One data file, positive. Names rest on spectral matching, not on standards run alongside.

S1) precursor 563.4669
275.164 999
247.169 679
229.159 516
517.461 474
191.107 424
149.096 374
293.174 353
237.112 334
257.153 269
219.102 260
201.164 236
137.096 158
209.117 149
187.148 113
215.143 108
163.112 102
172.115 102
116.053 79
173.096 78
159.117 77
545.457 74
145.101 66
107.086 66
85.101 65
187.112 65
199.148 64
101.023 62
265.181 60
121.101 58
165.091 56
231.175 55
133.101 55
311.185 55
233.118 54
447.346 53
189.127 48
Likely formula C35H62O5 ([M+H]+, ion C35H63O5+). Eluted at 7.1 min.
Annotated peaks: 85.101: C6H13+; 101.023: C4H5O3+; 107.086: C8H11+; 121.101: C9H13+; 133.101: C10H13+; 137.096: C9H13O+; 145.101: C11H13+; 149.096: C10H13O+; 159.117: C12H15+; 163.112: C11H15O+; 165.091: C10H13O2+; 173.096: C12H13O+; 187.112: C13H15O+; 187.148: C14H19+; 189.127: C13H17O+; 191.107: C12H15O2+; 199.148: C15H19+; 201.164: C15H21+; 209.117: C12H17O3+; 215.143: C15H19O+; 219.102: C13H15O3+; 229.159: C16H21O+; 231.175: C16H23O+; 233.118: C14H17O3+; 237.112: C13H17O4+; 247.169: C16H23O2+; 257.153: C17H21O2+; 265.181: C16H25O3+; 275.164: C17H23O3+; 293.174: C17H25O4+; 311.185: C17H27O5+; 447.346: C28H47O4+; 517.461: C34H61O3+; 545.457: C35H61O4+

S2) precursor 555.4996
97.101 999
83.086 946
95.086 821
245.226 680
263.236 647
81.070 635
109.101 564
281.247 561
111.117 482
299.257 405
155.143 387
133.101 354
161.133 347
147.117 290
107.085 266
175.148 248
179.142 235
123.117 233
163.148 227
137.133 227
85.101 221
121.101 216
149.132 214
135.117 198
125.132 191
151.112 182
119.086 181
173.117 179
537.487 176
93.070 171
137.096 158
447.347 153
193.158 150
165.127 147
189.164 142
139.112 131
Likely formula C34H66O5 ([M+H]+, ion C34H67O5+). Eluted at 7.2 min.
Annotated peaks: 81.070: C6H9+; 83.086: C6H11+; 85.101: C6H13+; 93.070: C7H9+; 95.086: C7H11+; 97.101: C7H13+; 107.085: C8H11+; 109.101: C8H13+; 111.117: C8H15+; 119.086: C9H11+; 121.101: C9H13+; 123.117: C9H15+; 125.132: C9H17+; 133.101: C10H13+; 135.117: C10H15+; 137.096: C9H13O+; 137.133: C10H17+; 139.112: C9H15O+; 147.117: C11H15+; 149.132: C11H17+; 151.112: C10H15O+; 155.143: C10H19O+; 161.133: C12H17+; 163.148: C12H19+; 165.127: C11H17O+; 173.117: C9H17O3+; 175.148: C13H19+; 189.164: C14H21+; 193.158: C13H21O+; 245.226: C18H29+; 263.236: C18H31O+; 281.247: C18H33O2+; 299.257: C18H35O3+; 537.487: C34H65O4+

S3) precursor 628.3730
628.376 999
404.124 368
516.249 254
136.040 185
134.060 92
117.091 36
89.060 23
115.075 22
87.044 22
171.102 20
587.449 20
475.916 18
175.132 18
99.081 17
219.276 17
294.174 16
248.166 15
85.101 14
[M+H]+ of Bemotrizinol (C38H49N3O5); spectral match. CCCCC(CC)COc1ccc(-c2nc(-c3ccc(OC)cc3)nc(-c3ccc(OCC(CC)CCCC)cc3O)n2)c(O)c1. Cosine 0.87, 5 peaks. Eluted at 7.2 min.
Annotated peaks: 134.060: C8H8NO+; 136.040: C7H6NO2+; 404.124: C22H18N3O5+; 516.249: C30H34N3O5+; 628.376: precursor

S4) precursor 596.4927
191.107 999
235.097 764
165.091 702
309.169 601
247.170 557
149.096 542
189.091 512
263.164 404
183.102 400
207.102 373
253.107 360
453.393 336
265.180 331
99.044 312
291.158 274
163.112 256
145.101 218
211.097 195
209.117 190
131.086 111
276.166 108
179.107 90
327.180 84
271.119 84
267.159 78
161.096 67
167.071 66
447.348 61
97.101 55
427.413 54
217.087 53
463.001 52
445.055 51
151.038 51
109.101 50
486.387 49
Likely formula C35H62O6 ([M+NH4]+, ion C35H66NO6+). Eluted at 7.2 min.
Annotated peaks: 97.101: C7H13+; 99.044: C5H7O2+; 109.101: C8H13+; 131.086: C10H11+; 145.101: C11H13+; 149.096: C10H13O+; 161.096: C11H13O+; 163.112: C11H15O+; 165.091: C10H13O2+; 167.071: C9H11O3+; 179.107: C11H15O2+; 183.102: C10H15O3+; 189.091: C12H13O2+; 191.107: C12H15O2+; 207.102: C12H15O3+; 209.117: C12H17O3+; 211.097: C11H15O4+; 217.087: C13H13O3+; 235.097: C13H15O4+; 247.170: C16H23O2+; 253.107: C13H17O5+; 263.164: C16H23O3+; 265.180: C16H25O3+; 267.159: C15H23O4+; 271.119: C13H19O6+; 291.158: C17H23O4+; 309.169: C17H25O5+; 327.180: C17H27O6+; 427.413: C27H55O3+; 453.393: C28H53O4+

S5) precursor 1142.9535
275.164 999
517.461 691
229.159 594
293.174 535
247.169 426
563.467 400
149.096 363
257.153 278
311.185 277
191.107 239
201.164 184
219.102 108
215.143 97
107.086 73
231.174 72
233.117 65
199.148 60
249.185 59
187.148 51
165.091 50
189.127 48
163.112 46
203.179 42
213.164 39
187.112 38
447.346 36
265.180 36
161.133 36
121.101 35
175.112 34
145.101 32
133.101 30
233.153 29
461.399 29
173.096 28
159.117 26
No annotation. Eluted at 7.2 min.

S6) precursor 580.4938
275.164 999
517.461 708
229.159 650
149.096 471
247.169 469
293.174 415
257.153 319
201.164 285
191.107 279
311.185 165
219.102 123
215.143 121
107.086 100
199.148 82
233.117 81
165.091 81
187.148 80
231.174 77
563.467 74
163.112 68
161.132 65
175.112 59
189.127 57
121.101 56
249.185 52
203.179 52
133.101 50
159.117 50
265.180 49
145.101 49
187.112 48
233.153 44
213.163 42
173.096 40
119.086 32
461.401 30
Likely formula C35H62O5 ([M+NH4]+, ion C35H66NO5+). Eluted at 7.2 min.
Annotated peaks: 107.086: C8H11+; 121.101: C9H13+; 133.101: C10H13+; 145.101: C11H13+; 149.096: C10H13O+; 159.117: C12H15+; 161.132: C12H17+; 163.112: C11H15O+; 165.091: C10H13O2+; 175.112: C12H15O+; 187.112: C13H15O+; 187.148: C14H19+; 189.127: C13H17O+; 191.107: C12H15O2+; 199.148: C15H19+; 201.164: C15H21+; 203.179: C15H23+; 213.163: C16H21+; 215.143: C15H19O+; 219.102: C13H15O3+; 229.159: C16H21O+; 231.174: C16H23O+; 233.117: C14H17O3+; 233.153: C15H21O2+; 247.169: C16H23O2+; 249.185: C16H25O2+; 257.153: C17H21O2+; 265.180: C16H25O3+; 275.164: C17H23O3+; 293.174: C17H25O4+; 311.185: C17H27O5+; 517.461: C34H61O3+; 563.467: C35H63O5+

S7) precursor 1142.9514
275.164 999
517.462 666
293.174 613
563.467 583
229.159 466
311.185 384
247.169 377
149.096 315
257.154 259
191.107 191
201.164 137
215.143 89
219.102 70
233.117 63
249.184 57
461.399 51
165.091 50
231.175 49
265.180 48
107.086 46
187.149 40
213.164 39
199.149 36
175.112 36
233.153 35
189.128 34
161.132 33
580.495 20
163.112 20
Unassigned. Eluted at 7.2 min.

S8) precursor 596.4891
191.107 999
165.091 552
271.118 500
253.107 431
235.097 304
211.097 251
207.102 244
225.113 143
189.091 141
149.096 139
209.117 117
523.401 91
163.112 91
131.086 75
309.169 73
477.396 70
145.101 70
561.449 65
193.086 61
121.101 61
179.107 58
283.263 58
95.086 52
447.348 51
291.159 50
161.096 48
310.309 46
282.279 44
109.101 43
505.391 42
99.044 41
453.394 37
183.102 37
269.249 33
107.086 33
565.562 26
Likely formula C35H62O6 ([M+NH4]+, ion C35H66NO6+). Eluted at 7.3 min.
Annotated peaks: 95.086: C7H11+; 99.044: C5H7O2+; 109.101: C8H13+; 121.101: C9H13+; 131.086: C10H11+; 145.101: C11H13+; 149.096: C10H13O+; 161.096: C11H13O+; 163.112: C11H15O+; 165.091: C10H13O2+; 179.107: C11H15O2+; 189.091: C12H13O2+; 191.107: C12H15O2+; 193.086: C11H13O3+; 207.102: C12H15O3+; 209.117: C12H17O3+; 211.097: C11H15O4+; 225.113: C12H17O4+; 235.097: C13H15O4+; 253.107: C13H17O5+; 271.118: C13H19O6+; 282.279: C18H36NO+; 283.263: C18H35O2+; 291.159: C17H23O4+; 309.169: C17H25O5+; 310.309: C20H40NO+; 477.396: C30H53O4+; 523.401: C31H55O6+; 561.449: C35H61O5+

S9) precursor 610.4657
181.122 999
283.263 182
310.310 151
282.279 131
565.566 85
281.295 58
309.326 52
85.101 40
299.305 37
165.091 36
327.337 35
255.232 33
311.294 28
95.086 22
Not annotated. Eluted at 7.3 min.

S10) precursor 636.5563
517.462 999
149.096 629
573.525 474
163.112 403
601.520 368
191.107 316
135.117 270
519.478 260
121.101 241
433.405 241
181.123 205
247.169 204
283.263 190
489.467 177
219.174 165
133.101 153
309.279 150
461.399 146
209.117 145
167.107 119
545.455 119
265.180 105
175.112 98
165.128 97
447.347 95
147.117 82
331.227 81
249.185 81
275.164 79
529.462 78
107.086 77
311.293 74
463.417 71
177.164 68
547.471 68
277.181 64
Likely formula C39H70O5 ([M+NH4]+, ion C39H74NO5+). Eluted at 7.3 min.
Annotated peaks: 107.086: C8H11+; 121.101: C9H13+; 133.101: C10H13+; 135.117: C10H15+; 147.117: C11H15+; 149.096: C10H13O+; 163.112: C11H15O+; 165.128: C11H17O+; 167.107: C10H15O2+; 175.112: C12H15O+; 177.164: C13H21+; 181.123: C11H17O2+; 191.107: C12H15O2+; 209.117: C12H17O3+; 219.174: C15H23O+; 247.169: C16H23O2+; 249.185: C16H25O2+; 265.180: C16H25O3+; 275.164: C17H23O3+; 277.181: C17H25O3+; 283.263: C18H35O2+; 309.279: C20H37O2+; 331.227: C21H31O3+; 433.405: C29H53O2+; 461.399: C30H53O3+; 463.417: C30H55O3+; 489.467: C33H61O2+; 517.462: C34H61O3+; 519.478: C34H63O3+; 547.471: C35H63O4+; 573.525: C38H69O3+; 601.520: C39H69O4+

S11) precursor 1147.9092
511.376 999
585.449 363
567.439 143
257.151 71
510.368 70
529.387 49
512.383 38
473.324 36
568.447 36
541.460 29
Not annotated. Eluted at 7.4 min.

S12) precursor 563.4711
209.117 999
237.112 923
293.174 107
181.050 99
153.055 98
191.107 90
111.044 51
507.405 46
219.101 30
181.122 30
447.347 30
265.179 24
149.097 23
Likely formula C35H62O5 ([M+H]+, ion C35H63O5+). Eluted at 7.4 min.
Annotated peaks: 111.044: C6H7O2+; 153.055: C8H9O3+; 181.050: C9H9O4+; 191.107: C12H15O2+; 209.117: C12H17O3+; 237.112: C13H17O4+; 293.174: C17H25O4+; 507.405: C31H55O5+

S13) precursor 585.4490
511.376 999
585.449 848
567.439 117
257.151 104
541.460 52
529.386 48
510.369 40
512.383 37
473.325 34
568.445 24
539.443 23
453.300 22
Likely formula C35H62O5 ([M+Na]+, ion C35H62NaO5+). Another ion of the same compound would help confirm this. Eluted at 7.4 min.
Annotated peaks: 257.151: C15H22NaO2+; 511.376: C31H52NaO4+; 529.386: C31H54NaO5+; 541.460: C34H62NaO3+; 567.439: C35H60NaO4+; 585.449: precursor

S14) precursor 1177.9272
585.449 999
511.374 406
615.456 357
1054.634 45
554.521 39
Unknown. Eluted at 7.5 min.

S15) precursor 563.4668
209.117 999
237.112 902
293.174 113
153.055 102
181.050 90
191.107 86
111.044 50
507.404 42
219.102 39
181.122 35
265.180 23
Ion formula C35H63O5+; adduct and structure open. Eluted at 7.5 min.
Annotated peaks: 111.044: C6H7O2+; 153.055: C8H9O3+; 181.050: C9H9O4+; 191.107: C12H15O2+; 209.117: C12H17O3+; 237.112: C13H17O4+; 293.174: C17H25O4+; 507.404: C31H55O5+

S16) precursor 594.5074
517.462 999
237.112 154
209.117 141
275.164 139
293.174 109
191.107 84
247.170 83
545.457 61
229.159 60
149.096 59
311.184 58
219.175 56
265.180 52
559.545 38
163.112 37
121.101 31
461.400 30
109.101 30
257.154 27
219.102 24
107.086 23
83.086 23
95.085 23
Likely formula C36H64O5 ([M+NH4]+, ion C36H68NO5+). Eluted at 7.5 min.
Annotated peaks: 149.096: C10H13O+; 191.107: C12H15O2+; 209.117: C12H17O3+; 219.175: C15H23O+; 229.159: C16H21O+; 237.112: C13H17O4+; 247.170: C16H23O2+; 265.180: C16H25O3+; 275.164: C17H23O3+; 293.174: C17H25O4+; 311.184: C17H27O5+; 517.462: C34H61O3+; 545.457: C35H61O4+

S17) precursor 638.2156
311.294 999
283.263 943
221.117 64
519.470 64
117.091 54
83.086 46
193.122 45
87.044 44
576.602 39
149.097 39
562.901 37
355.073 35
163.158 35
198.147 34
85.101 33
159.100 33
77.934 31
No confident match or formula. Eluted at 7.5 min.

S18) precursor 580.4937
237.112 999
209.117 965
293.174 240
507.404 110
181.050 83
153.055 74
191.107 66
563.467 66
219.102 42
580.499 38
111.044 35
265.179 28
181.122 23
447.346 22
Likely formula C35H62O5 ([M+NH4]+, ion C35H66NO5+). Eluted at 7.5 min.
Annotated peaks: 153.055: C8H9O3+; 181.050: C9H9O4+; 191.107: C12H15O2+; 209.117: C12H17O3+; 219.102: C13H15O3+; 237.112: C13H17O4+; 293.174: C17H25O4+; 507.404: C31H55O5+; 563.467: C35H63O5+; 580.499: precursor

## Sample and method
Organism: Amycolatopsis
MS platform: Q-Exactive
Study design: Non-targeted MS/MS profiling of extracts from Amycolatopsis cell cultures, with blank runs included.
Preparation in this study: Cell culture extracts analysed by LC-MS/MS on a Q-Exactive instrument.
Sample: method: Q-Exactive LC-MS/MS; material: cell culture extract
Dataset: Amycolatopsis Extracts
